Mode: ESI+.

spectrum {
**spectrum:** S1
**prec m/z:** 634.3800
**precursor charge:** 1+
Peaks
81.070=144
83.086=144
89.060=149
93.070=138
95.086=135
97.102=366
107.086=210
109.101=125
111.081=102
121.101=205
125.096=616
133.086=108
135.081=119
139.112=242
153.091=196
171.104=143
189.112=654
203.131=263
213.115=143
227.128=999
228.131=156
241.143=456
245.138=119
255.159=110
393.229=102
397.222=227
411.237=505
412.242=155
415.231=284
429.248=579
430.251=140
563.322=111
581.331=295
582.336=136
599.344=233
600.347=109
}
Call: Composition C31H56NO12+; not identified further. (p = 0.99). RT = 300 s.
Annotated peaks: 81.070 C6H9+ | 83.086 C6H11+ | 89.060 C4H9O2+ | 93.070 C7H9+ | 95.086 C7H11+ | 97.102 C7H13+ | 107.086 C8H11+ | 109.101 C8H13+ | 111.081 C7H11O+ | 121.101 C9H13+ | 125.096 C8H13O+ | 135.081 C9H11O+ | 139.112 C9H15O+ | 153.091 C9H13O2+ | 171.104 C12H13N+• | 189.112 C9H17O4+ | 203.131 C13H17NO+• | 213.115 C14H15NO+• | 227.128 C12H19O4+ | 241.143 C13H21O4+ | 245.138 C12H21O5+ | 255.159 C14H23O4+ | 397.222 C21H33O7+ | 411.237 C22H35O7+ | 415.231 C21H35O8+ | 429.248 C22H37O8+ | 563.322 C31H47O9+ (loss of H9NO3) | 581.331 C31H49O10+ (loss of 2 H2O + NH3) | 599.344 C31H51O11+ (loss of H2O + NH3)

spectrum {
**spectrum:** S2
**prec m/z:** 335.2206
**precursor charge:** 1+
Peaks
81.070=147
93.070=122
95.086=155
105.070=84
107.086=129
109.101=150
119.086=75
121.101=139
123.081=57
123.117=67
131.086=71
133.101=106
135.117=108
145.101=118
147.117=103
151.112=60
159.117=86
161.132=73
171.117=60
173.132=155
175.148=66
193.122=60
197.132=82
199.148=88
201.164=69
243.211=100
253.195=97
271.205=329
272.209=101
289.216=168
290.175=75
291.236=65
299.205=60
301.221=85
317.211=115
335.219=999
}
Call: [M+H]+ of C20H30O4; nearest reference O=C1C2(C)CCCC(C)(C(=O)O)C2CCC12CC(C)(C=C)CC2O, or a close isomer. Class: Organic oxygen compounds / Organooxygen compounds. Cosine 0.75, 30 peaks. RT = 298 s.
Annotated peaks: 105.070 C8H9+ | 107.086 C8H11+ | 109.101 C8H13+ | 119.086 C9H11+ | 121.101 C9H13+ | 123.081 C8H11O+ | 123.117 C9H15+ | 131.086 C10H11+ | 135.117 C10H15+ | 145.101 C11H13+ | 147.117 C11H15+ | 151.112 C10H15O+ | 159.117 C12H15+ | 161.132 C12H17+ | 171.117 C13H15+ | 173.132 C13H17+ | 193.122 C12H17O2+ | 201.164 C15H21+ | 243.211 C18H27+ (loss of C2H4O4) | 253.195 C19H25+ (loss of CH6O4) | 271.205 C19H27O+ (loss of CH2O2 + H2O) | 289.216 C19H29O2+ (loss of CH2O2) | 317.211 C20H29O3+ (loss of H2O) | 335.219 precursor

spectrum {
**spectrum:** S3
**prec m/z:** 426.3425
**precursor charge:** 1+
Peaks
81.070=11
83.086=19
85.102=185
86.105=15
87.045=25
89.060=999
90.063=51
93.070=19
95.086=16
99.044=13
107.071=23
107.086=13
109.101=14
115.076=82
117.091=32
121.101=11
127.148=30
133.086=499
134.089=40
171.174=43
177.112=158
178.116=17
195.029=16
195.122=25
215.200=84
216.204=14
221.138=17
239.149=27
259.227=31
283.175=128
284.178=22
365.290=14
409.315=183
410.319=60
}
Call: Likely formula C21H44O7 ([M+NH4]+, ion C21H48NO7+). Class: Organooxygen compounds. (p = 0.98). RT = 302 s.
Annotated peaks: 85.102 C6H13+ | 89.060 C4H9O2+ | 115.076 C6H11O2+ | 171.174 C11H23O+ | 177.112 C8H17O4+ | 215.200 C13H27O2+ | 283.175 C12H27O7+ | 409.315 C21H45O7+ (loss of NH3)
Ranked candidates for C21H44O7 [M+NH4]+: CCCCCCCCCOCCOCCOCCOCCOCCOCCO (49%) | not listed (51%)

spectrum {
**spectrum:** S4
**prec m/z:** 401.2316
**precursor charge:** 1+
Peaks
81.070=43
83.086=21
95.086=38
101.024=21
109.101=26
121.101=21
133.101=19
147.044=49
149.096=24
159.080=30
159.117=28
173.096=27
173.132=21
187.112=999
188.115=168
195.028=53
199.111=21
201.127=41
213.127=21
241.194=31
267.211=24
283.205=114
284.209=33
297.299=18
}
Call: Likely formula C24H32O5 ([M+H]+, ion C24H33O5+). Class: Prenol lipids. (p = 0.97). RT = 313 s.
Annotated peaks: 81.070 C6H9+ | 147.044 C9H7O2+ | 187.112 C13H15O+ | 195.028 C9H7O5+ | 201.127 C14H17O+ | 283.205 C20H27O+
Ranked candidates for C24H32O5 [M+H]+: Abiesadine q, CC(C)c1ccc2c(c1)C(=O)CC1C(C)(COC(=O)CCC(=O)O)CCCC21C (44%) | COC(=O)CC(=O)OCC1(C)CCCC2(C)c3ccc(C(C)C)cc3C(=O)CC12 (in silico) (4%) | not listed (52%)

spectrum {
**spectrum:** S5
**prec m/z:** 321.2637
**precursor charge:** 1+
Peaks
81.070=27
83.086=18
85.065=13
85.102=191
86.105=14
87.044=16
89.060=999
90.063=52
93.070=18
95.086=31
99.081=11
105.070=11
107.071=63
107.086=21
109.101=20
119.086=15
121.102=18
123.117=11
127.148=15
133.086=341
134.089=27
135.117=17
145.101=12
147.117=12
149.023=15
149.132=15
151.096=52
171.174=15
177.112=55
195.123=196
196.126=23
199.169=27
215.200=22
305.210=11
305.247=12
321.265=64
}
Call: Likely formula C17H36O5 ([M+H]+, ion C17H37O5+). Class: Organooxygen compounds. (p = 0.98). RT = 305 s.
Annotated peaks: 85.102 C6H13+ | 107.071 C4H11O3+ | 151.096 C6H15O4+ | 195.123 C8H19O5+ | 321.265 precursor
Ranked candidates for C17H36O5 [M+H]+: 2-[2-[2-(2-nonoxyethoxy)ethoxy]ethoxy]ethanol, CCCCCCCCCOCCOCCOCCOCCO (49%) | 2-[2-[2-[2-(7-methyloctoxy)ethoxy]ethoxy]ethoxy]ethanol, CC(C)CCCCCCOCCOCCOCCOCCO (4%) | 2-[2-[2-[2-(2-methyloctoxy)ethoxy]ethoxy]ethoxy]ethanol, CCCCCCC(C)COCCOCCOCCOCCO (4%) | 2-[2-[2-[2-(3-methyloctoxy)ethoxy]ethoxy]ethoxy]ethanol, CCCCCC(C)CCOCCOCCOCCOCCO (4%) | 2-[2-[2-[2-(6-methyloctoxy)ethoxy]ethoxy]ethoxy]ethanol, CCC(C)CCCCCOCCOCCOCCOCCO (3%) | not listed (36%)

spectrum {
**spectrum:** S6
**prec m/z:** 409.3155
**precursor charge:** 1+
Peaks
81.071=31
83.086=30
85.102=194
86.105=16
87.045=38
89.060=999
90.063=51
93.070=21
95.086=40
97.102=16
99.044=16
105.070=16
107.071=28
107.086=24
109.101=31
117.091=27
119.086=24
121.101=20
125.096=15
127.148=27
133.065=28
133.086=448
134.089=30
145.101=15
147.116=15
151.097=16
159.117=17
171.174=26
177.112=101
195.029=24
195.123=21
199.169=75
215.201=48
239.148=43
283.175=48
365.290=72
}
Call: Likely formula C21H44O7 ([M+H]+, ion C21H45O7+). Class: Organooxygen compounds. (p = 0.97). RT = 304 s.
Annotated peaks: 85.102 C6H13+ | 89.060 C4H9O2+ | 95.086 C7H11+ | 177.112 C8H17O4+ | 199.169 C12H23O2+ | 215.201 C13H27O2+ | 239.148 C10H23O6+ | 283.175 C12H27O7+ | 365.290 C19H41O6+ (loss of C2H4O)
Ranked candidates for C21H44O7 [M+H]+: CCCCCCCCCOCCOCCOCCOCCOCCOCCO (49%) | not listed (51%)

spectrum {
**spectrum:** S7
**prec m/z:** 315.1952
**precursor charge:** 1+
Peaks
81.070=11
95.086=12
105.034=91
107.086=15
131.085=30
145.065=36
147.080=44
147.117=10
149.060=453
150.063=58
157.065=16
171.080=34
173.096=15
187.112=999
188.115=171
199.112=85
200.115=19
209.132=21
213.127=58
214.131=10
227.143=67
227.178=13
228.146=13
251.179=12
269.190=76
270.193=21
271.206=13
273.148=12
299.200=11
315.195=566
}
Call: Tentative: 1,4a-dimethyl-9-oxo-7-propan-2-yl-3,4,10,10a-tetrahydro-2H-phenanthrene-1-carboxylic acid (C20H26O3, [M+H]+), CC(C)c1ccc2c(c1)C(=O)CC1C(C)(C(=O)O)CCCC21C, or a close isomer. Compound class: Lipids and lipid-like molecules / Prenol lipids. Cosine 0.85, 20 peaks. RT = 310 s.
Annotated peaks: 107.086 C8H11+ | 131.085 C10H11+ | 145.065 C10H9O+ | 147.080 C10H11O+ | 147.117 C11H15+ | 157.065 C11H9O+ | 171.080 C12H11O+ | 173.096 C12H13O+ | 187.112 C13H15O+ | 199.112 C14H15O+ | 209.132 C16H17+ | 213.127 C15H17O+ | 227.143 C16H19O+ (loss of C4H8O2) | 251.179 C19H23+ (loss of CH2O2 + H2O) | 269.190 C19H25O+ (loss of CH2O2) | 271.206 C19H27O+ (loss of CO2) | 273.148 C17H21O3+ (loss of C3H6) | 315.195 precursor

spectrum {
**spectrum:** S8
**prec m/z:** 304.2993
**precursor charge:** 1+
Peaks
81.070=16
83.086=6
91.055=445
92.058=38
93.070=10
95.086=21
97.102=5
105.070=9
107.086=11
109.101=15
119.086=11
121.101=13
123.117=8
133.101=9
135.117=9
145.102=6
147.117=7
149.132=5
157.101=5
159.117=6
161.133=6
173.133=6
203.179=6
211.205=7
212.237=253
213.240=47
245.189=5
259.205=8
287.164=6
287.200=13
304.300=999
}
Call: [M]+ of C21H38N: Benzododecinium, CCCCCCCCCCCC[N+](C)(C)Cc1ccccc1, or an isomer much like it. Class: Benzene and substituted derivatives. (p = 0.94). RT = 313 s.
Annotated peaks: 91.055 C7H7+ | 95.086 C7H11+ | 212.237 C14H30N+ (loss of C7H8) | 304.300 precursor
Ranked candidates for C21H38N [M]+: Benzododecinium, CCCCCCCCCCCC[N+](C)(C)Cc1ccccc1 (94%) | not listed (6%)

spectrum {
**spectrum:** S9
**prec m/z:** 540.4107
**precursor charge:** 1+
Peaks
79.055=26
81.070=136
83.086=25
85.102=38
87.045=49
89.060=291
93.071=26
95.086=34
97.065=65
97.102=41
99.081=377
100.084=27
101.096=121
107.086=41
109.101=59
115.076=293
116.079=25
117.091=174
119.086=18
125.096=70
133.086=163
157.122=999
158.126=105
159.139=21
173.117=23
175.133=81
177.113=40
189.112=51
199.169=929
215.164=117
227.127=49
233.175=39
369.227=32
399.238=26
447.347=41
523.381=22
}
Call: Composition C27H58NO9+; not identified further. Another ion of the same compound would help confirm this. (p = 0.96). RT = 305 s.
Annotated peaks: 81.070 C6H9+ | 87.045 C4H7O2+ | 89.060 C4H9O2+ | 97.065 C6H9O+ | 97.102 C7H13+ | 99.081 C6H11O+ | 101.096 C6H13O+ | 107.086 C8H11+ | 109.101 C8H13+ | 115.076 C6H11O2+ | 117.091 C6H13O2+ | 125.096 C8H13O+ | 157.122 C9H17O2+ | 175.133 C9H19O3+ | 177.113 C8H17O4+ | 189.112 C9H17O4+ | 199.169 C12H23O2+ | 215.164 C12H23O3+ | 227.127 C12H19O4+

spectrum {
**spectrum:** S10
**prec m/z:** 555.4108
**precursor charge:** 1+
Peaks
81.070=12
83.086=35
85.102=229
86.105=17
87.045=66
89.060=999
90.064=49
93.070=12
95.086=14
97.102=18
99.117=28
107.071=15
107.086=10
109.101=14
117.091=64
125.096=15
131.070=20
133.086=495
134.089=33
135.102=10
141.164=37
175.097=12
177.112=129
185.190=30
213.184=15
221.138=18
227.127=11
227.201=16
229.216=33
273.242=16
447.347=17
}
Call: Composition C28H59O10+; not identified further. Class: Organooxygen compounds. (p = 1.00). RT = 313 s.
Annotated peaks: 85.102 C6H13+ | 87.045 C4H7O2+ | 89.060 C4H9O2+ | 117.091 C6H13O2+ | 177.112 C8H17O4+

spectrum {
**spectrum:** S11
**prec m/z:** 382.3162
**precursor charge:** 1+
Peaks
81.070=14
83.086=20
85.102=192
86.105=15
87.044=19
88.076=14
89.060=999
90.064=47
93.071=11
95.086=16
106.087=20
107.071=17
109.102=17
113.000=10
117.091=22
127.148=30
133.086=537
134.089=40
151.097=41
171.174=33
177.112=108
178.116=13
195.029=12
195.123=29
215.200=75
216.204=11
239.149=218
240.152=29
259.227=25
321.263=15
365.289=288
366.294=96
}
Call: Likely formula C19H40O6 ([M+NH4]+, ion C19H44NO6+). Class: Organooxygen compounds. (p = 0.99). RT = 305 s.
Annotated peaks: 85.102 C6H13+ | 89.060 C4H9O2+ | 151.097 C6H15O4+ | 177.112 C8H17O4+ | 239.149 C10H23O6+ | 365.289 C19H41O6+ (loss of NH3)
Ranked candidates for C19H40O6 [M+NH4]+: 3,6,9,12,15-Pentaoxatetracosan-1-ol, CCCCCCCCCOCCOCCOCCOCCOCCO (30%) | CC(C)CCCCCCOCCOCCOCCOCCOCCO (5%) | CCCCCC(C)CCOCCOCCOCCOCCOCCO (3%) | not listed (62%)

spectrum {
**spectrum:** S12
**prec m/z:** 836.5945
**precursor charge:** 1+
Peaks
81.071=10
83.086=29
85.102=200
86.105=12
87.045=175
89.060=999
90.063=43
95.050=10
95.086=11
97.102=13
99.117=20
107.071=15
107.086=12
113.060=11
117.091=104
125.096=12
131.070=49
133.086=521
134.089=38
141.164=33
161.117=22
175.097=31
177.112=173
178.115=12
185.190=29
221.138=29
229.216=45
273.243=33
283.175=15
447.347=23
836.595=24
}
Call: Likely formula C40H82O16 ([M+NH4]+, ion C40H86NO16+). Class: Organooxygen compounds. (p = 0.99). RT = 311 s.
Annotated peaks: 85.102 C6H13+ | 87.045 C4H7O2+ | 89.060 C4H9O2+ | 117.091 C6H13O2+ | 131.070 C6H11O3+ | 177.112 C8H17O4+ | 229.216 C14H29O2+ | 836.595 precursor
Ranked candidates for C40H82O16 [M+NH4]+: CCCCCCCCCCOCCOCCOCCOCCOCCOCCOCCOCCOCCOCCOCCOCCOCCOCCOCCO (43%) | not listed (57%)

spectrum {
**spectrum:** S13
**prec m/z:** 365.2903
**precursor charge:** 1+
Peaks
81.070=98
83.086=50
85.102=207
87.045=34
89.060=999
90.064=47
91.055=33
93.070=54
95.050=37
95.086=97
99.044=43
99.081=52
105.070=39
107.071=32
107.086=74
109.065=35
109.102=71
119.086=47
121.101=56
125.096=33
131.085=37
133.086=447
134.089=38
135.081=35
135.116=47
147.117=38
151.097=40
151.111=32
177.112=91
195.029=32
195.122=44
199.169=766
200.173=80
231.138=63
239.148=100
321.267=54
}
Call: Likely formula C19H40O6 ([M+H]+, ion C19H41O6+). Class: Organooxygen compounds. (p = 0.95). RT = 306 s.
Annotated peaks: 81.070 C6H9+ | 83.086 C6H11+ | 85.102 C6H13+ | 89.060 C4H9O2+ | 93.070 C7H9+ | 95.086 C7H11+ | 99.044 C5H7O2+ | 99.081 C6H11O+ | 107.086 C8H11+ | 109.102 C8H13+ | 119.086 C9H11+ | 121.101 C9H13+ | 135.116 C10H15+ | 151.097 C6H15O4+ | 177.112 C8H17O4+ | 195.122 C8H19O5+ | 199.169 C12H23O2+ | 239.148 C10H23O6+
Ranked candidates for C19H40O6 [M+H]+: 3,6,9,12,15-Pentaoxatetracosan-1-ol, CCCCCCCCCOCCOCCOCCOCCOCCO (37%) | CCCCCC(C)CCOCCOCCOCCOCCOCCO (6%) | not listed (57%)

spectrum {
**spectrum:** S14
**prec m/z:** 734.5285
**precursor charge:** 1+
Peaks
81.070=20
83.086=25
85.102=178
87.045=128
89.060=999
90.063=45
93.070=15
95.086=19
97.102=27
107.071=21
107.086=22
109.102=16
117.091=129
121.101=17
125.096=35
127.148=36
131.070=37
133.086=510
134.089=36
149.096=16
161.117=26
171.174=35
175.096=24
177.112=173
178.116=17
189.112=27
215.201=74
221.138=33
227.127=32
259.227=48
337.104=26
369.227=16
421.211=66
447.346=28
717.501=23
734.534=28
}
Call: Likely formula C35H72O14 ([M+NH4]+, ion C35H76NO14+). Class: Organooxygen compounds. (p = 0.91). RT = 302 s.
Annotated peaks: 85.102 C6H13+ | 87.045 C4H7O2+ | 89.060 C4H9O2+ | 117.091 C6H13O2+ | 177.112 C8H17O4+ | 215.201 C13H27O2+ | 259.227 C15H31O3+ | 734.534 precursor
Ranked candidates for C35H72O14 [M+NH4]+: CCCCCCCCCOCCOCCOCCOCCOCCOCCOCCOCCOCCOCCOCCOCCOCCO (48%) | not listed (52%)

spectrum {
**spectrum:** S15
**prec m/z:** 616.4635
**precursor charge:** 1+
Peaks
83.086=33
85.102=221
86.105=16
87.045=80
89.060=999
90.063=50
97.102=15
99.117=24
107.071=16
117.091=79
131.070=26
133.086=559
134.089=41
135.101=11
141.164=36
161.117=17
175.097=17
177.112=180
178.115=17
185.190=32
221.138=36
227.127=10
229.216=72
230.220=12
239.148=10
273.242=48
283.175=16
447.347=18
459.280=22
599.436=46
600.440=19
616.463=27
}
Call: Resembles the [M+NH4]+ spectrum of Polidocanol (CCCCCCCCCCCCOCCOCCOCCOCCOCCOCCOCCOCCOCCO, m/z 600.4681); the precursor differs by +O. Formula C30H62O11, [M+NH4]+. Likely change: an extra oxygen (hydroxylated or oxidized form). The link is tentative. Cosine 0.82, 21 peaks. RT = 311 s.
Annotated peaks: 83.086 C6H11+ | 85.102 C6H13+ | 87.045 C4H7O2+ | 89.060 C4H9O2+ | 97.102 C7H13+ | 99.117 C7H15+ | 107.071 C4H11O3+ | 117.091 C6H13O2+ | 131.070 C6H11O3+ | 135.101 C6H15O3+ | 161.117 C8H17O3+ | 175.097 C8H15O4+ | 177.112 C8H17O4+ | 185.190 C12H25O+ | 221.138 C10H21O5+ | 229.216 C14H29O2+ | 239.148 C10H23O6+ | 273.242 C16H33O3+ | 283.175 C12H27O7+ | 599.436 C30H63O11+ (loss of NH3) | 616.463 precursor

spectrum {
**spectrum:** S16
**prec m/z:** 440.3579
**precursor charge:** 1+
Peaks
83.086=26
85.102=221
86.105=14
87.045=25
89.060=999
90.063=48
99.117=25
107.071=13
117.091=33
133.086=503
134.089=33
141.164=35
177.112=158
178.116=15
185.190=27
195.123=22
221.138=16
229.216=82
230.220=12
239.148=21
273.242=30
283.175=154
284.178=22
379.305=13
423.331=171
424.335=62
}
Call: Likely formula C22H46O7 ([M+NH4]+, ion C22H50NO7+). Class: Organooxygen compounds. (p = 1.00). RT = 314 s.
Annotated peaks: 85.102 C6H13+ | 89.060 C4H9O2+ | 177.112 C8H17O4+ | 229.216 C14H29O2+ | 283.175 C12H27O7+ | 423.331 C22H47O7+ (loss of NH3)
Ranked candidates for C22H46O7 [M+NH4]+: CCCCCCCCCCOCCOCCOCCOCCOCCOCCO (45%) | CC(C)CCCCCCCOCCOCCOCCOCCOCCOCCO (6%) | not listed (49%)

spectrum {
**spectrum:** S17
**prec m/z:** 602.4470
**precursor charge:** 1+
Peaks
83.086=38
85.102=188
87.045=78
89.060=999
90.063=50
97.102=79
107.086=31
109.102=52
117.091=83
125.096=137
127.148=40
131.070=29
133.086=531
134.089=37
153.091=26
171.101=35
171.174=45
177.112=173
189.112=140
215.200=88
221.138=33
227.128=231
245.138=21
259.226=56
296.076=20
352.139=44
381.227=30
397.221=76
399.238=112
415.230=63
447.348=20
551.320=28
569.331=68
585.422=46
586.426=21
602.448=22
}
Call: Likely formula C29H60O11 ([M+NH4]+, ion C29H64NO11+). Class: Organooxygen compounds. (p = 0.99). RT = 303 s.
Annotated peaks: 85.102 C6H13+ | 87.045 C4H7O2+ | 89.060 C4H9O2+ | 97.102 C7H13+ | 109.102 C8H13+ | 117.091 C6H13O2+ | 125.096 C8H13O+ | 171.174 C11H23O+ | 177.112 C8H17O4+ | 189.112 C9H17O4+ | 215.200 C13H27O2+ | 227.128 C12H19O4+ | 259.226 C15H31O3+ | 585.422 C29H61O11+ (loss of NH3) | 602.448 precursor
Ranked candidates for C29H60O11 [M+NH4]+: CCCCCCCCCOCCOCCOCCOCCOCCOCCOCCOCCOCCOCCO (49%) | not listed (51%)

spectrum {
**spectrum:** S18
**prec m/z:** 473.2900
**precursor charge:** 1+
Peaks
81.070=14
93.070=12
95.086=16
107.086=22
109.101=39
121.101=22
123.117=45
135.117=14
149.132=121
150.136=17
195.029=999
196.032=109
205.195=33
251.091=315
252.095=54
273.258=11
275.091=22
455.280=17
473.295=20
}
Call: Composition C28H41O6+; not identified further. Class: Prenol lipids. (p = 1.00). RT = 307 s.
Annotated peaks: 123.117 C9H15+ | 149.132 C11H17+ | 195.029 C9H7O5+ | 251.091 C13H15O5+ | 473.295 precursor

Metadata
Source given for the study: environmental samples
Mass spectrometer: Q Exactive
Study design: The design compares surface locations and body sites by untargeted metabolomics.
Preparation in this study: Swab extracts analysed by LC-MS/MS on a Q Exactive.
Area: Driver
Material: car surface swab
Project: MS Human habitat Group 3
